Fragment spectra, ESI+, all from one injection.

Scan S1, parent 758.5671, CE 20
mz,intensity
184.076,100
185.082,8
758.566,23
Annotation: C42H81NO8P+; most likely C42H80NO8P as [M+H]+. No structure assigned. It comes off at 263 s.
Annotated peaks: 184.076 = C12H10NO+ | 758.566 = precursor

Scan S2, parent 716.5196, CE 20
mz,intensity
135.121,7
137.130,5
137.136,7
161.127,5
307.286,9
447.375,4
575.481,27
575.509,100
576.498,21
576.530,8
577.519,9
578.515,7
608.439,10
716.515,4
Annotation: Fragments are those of a phosphatidylethanolamine. Mass fits PE 34:2, C39H74NO8P, as [M+H]+. It comes off at 263 s.
Annotated peaks: 575.481 = C33H68O5P+ (C6H7NO3 lost) | 576.498 = C36H66NO4+ (C3H9O4P lost) | 577.519 = C37H69O4+ (C2H6NO4P lost) | 578.515 = C36H68NO4+ (C3H7O4P lost) | 716.515 = precursor

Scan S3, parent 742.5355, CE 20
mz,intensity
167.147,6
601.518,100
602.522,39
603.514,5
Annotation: [M+H]+ of PE 36:3, C41H76NO8P (rule-based lipid annotation). Sum composition; the individual chains are not resolved. It comes off at 263 s.
Annotated peaks: 601.518 = C39H69O4+ (C2H8NO4P lost) | 603.514 = C35H72O5P+ (C6H5NO3 lost)

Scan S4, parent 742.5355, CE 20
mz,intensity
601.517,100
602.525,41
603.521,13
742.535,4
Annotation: Lipid: PE 36:3 (C41H76NO8P, [M+H]+). Only the total of carbons and double bonds is known. It comes off at 265 s.
Annotated peaks: 601.517 = C39H69O4+ (C2H8NO4P lost) | 602.525 = C35H73NO4P+ (C6H4O4 lost) | 742.535 = precursor

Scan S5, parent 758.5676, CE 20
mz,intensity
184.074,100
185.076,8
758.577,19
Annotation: Fragments are those of a phosphatidylcholine. Mass fits PC 34:2, C42H80NO8P, as [M+H]+. It comes off at 265 s.
Annotated peaks: 184.074 = C5H15NO4P+ | 758.577 = precursor

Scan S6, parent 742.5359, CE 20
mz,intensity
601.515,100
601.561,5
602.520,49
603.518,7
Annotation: Fragments are those of a phosphatidylethanolamine. Mass fits PE 36:3, C41H76NO8P, as [M+H]+. It comes off at 266 s.
Annotated peaks: 601.515 = C39H69O4+ (C2H8NO4P lost)

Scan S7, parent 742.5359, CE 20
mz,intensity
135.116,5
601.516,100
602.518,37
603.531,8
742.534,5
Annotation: PE 36:3, C41H76NO8P, [M+H]+; phosphatidylethanolamine by its class-specific fragments. It comes off at 266 s.
Annotated peaks: 135.116 = C10H15+ | 601.516 = C39H69O4+ (C2H8NO4P lost) | 742.534 = precursor

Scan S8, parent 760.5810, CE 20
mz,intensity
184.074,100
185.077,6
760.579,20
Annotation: C42H83NO8P+; most likely C42H82NO8P as [M+H]+. No structure assigned. It comes off at 267 s.

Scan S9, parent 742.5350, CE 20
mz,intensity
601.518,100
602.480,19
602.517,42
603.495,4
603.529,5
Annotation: Lipid: PE 36:3 (C41H76NO8P, [M+H]+). It comes off at 267 s.
Annotated peaks: 601.518 = C39H69O4+ (C2H8NO4P lost) | 602.480 = C37H64NO5+ (C4H13O3P lost) | 602.517 = C38H68NO4+ (C3H9O4P lost) | 603.495 = C38H67O5+ (C3H10NO3P lost)

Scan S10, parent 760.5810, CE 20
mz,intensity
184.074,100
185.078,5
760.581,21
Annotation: C42H83NO8P+; most likely C42H82NO8P as [M+H]+. No structure assigned. Class: Glycerophospholipids. It comes off at 268 s.
Annotated peaks: 184.074 = C5H15NO4P+ | 760.581 = precursor

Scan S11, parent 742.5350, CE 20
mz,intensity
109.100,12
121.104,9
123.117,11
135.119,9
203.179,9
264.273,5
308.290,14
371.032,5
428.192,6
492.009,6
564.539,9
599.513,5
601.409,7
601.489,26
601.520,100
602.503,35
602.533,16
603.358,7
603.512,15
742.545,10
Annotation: [M+H]+ of PE 36:3, C41H76NO8P (rule-based lipid annotation). It comes off at 268 s.
Annotated peaks: 123.117 = C9H15+ | 203.179 = C15H23+ | 599.513 = C36H72O4P+ (C5H5NO4 lost) | 601.520 = C39H69O4+ (C2H8NO4P lost) | 603.512 = C35H72O5P+ (C6H5NO3 lost) | 742.545 = precursor

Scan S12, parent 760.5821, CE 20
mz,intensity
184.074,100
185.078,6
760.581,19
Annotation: C42H83NO8P+; most likely C42H82NO8P as [M+H]+. No structure assigned. Class: Glycerophospholipids. It comes off at 269 s.
Annotated peaks: 184.074 = C5H15NO4P+ | 760.581 = precursor

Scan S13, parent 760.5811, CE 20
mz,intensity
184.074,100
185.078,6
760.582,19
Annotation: C42H83NO8P+; most likely C42H82NO8P as [M+H]+. No structure assigned. Class: Glycerophospholipids. It comes off at 270 s.
Annotated peaks: 184.074 = C5H15NO4P+ | 760.582 = precursor

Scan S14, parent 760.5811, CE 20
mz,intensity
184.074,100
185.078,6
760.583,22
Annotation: C42H83NO8P+; most likely C42H82NO8P as [M+H]+. No structure assigned. It comes off at 271 s.
Annotated peaks: 184.074 = C5H15NO4P+ | 760.583 = precursor

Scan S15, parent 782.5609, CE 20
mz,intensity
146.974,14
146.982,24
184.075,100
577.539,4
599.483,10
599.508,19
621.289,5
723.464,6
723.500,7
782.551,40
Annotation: Ion formula C42H82NNaO8P+; adduct and structure open. This ion alone may not settle the call. It comes off at 271 s.
Annotated peaks: 146.982 = C2H5NaO4P+ | 184.075 = C12H10NO+ | 599.508 = C39H67O4+ (C3H15NNaO4P lost)

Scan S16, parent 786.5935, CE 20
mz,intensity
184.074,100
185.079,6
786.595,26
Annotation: Ion formula C44H85NO8P+; adduct and structure open. Class: Glycerophospholipids. It comes off at 271 s.
Annotated peaks: 184.074 = C5H15NO4P+ | 786.595 = precursor

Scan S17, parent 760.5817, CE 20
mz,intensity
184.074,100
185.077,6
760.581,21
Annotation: C42H83NO8P+; most likely C42H82NO8P as [M+H]+. No structure assigned. Class: Glycerophospholipids. It comes off at 272 s.
Annotated peaks: 184.074 = C5H15NO4P+ | 760.581 = precursor

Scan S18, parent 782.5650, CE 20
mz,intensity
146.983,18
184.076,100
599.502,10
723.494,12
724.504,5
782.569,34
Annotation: Ion formula C42H82NNaO8P+; adduct and structure open. Class: Glycerophospholipids. It comes off at 272 s.
Annotated peaks: 146.983 = C4H4O4P+ | 184.076 = C12H10NO+ | 723.494 = C39H73NaO8P+ (C3H9N lost) | 782.569 = precursor

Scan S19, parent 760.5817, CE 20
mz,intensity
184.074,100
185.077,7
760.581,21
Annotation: C42H83NO8P+; most likely C42H82NO8P as [M+H]+. No structure assigned. Class: Glycerophospholipids. It comes off at 272 s.
Annotated peaks: 184.074 = C5H15NO4P+ | 760.581 = precursor

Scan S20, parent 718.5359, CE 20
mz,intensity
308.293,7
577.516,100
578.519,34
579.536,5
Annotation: Fragments are those of a phosphatidylethanolamine. Mass fits PE 34:1, C39H76NO8P, as [M+H]+. It comes off at 273 s.
Annotated peaks: 308.293 = C20H38NO+ | 577.516 = C37H69O4+ (C2H8NO4P lost) | 579.536 = C37H71O4+ (C2H6NO4P lost)

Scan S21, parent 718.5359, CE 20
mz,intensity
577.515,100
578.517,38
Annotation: [M+H]+ of PE 34:1, C39H76NO8P (rule-based lipid annotation). It comes off at 274 s.
Annotated peaks: 577.515 = C37H69O4+ (C2H8NO4P lost)

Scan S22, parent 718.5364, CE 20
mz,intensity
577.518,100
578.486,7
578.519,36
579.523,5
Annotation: [M+H]+ of PE 34:1, C39H76NO8P (rule-based lipid annotation). It comes off at 275 s.
Annotated peaks: 577.518 = C37H69O4+ (C2H8NO4P lost)

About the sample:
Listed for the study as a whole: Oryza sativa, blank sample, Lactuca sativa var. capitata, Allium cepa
MS platform: Waters Xevo G2 Q-Tof
This injection: bio material: MAFF:JP71261; tissue: caryopsis; organism: Oryza sativa; biomaterial provider: NARO Genebank; cultivar: Jarjan
Study: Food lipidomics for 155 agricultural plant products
